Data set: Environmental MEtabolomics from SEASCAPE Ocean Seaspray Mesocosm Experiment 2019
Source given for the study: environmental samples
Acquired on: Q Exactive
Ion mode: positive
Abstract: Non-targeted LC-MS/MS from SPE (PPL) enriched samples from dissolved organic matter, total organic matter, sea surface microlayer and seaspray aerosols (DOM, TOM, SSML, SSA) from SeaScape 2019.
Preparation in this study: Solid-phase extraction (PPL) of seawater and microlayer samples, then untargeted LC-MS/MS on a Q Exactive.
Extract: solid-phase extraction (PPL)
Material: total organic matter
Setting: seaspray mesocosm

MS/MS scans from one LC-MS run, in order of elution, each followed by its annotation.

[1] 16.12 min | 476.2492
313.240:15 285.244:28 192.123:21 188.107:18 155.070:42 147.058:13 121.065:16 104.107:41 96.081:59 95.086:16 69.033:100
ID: Level 4: C22H38NO10+.
Assigned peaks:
  m/z 69.033 C4H5O+
  m/z 95.086 C7H11+
  m/z 121.065 C8H9O+
  m/z 155.070 C8H11O3+
  m/z 188.107 C12H14NO+
  m/z 192.123 C8H18NO4+
  m/z 313.240 C21H31NO+•

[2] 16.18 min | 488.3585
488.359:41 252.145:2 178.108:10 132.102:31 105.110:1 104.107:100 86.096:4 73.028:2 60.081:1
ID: The ion is C26H50NO7+. Confidence 0.91.
Assigned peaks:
  m/z 104.107 C5H14NO+
  m/z 132.102 C6H14NO2+
  m/z 178.108 C7H16NO4+
  m/z 488.359 precursor

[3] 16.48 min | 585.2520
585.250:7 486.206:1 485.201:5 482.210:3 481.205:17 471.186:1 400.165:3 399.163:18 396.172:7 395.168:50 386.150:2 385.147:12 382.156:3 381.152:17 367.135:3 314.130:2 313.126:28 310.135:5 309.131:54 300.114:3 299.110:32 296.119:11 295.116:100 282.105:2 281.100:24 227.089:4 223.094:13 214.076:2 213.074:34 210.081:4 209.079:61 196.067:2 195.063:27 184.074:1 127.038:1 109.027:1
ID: Ion C26H42NaO13+, likely [M+Na]+ of C26H42O13; structure open. Class: Carboxylic acids and derivatives. Confidence 0.98.
Assigned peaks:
  m/z 195.063 C8H12NaO4+
  m/z 209.079 C9H14NaO4+
  m/z 213.074 C8H14NaO5+
  m/z 223.094 C10H16NaO4+
  m/z 281.100 C12H18NaO6+
  m/z 295.116 C13H20NaO6+
  m/z 299.110 C12H20NaO7+
  m/z 309.131 C14H22NaO6+
  m/z 313.126 C13H22NaO7+
  m/z 381.152 C17H26NaO8+
  m/z 385.147 C16H26NaO9+
  m/z 395.168 C18H28NaO8+ (loss of C8H14O5)
  m/z 399.163 C17H28NaO9+ (loss of C9H14O4)
  m/z 481.205 C22H34NaO10+ (loss of C4H8O3)
  m/z 585.250 precursor
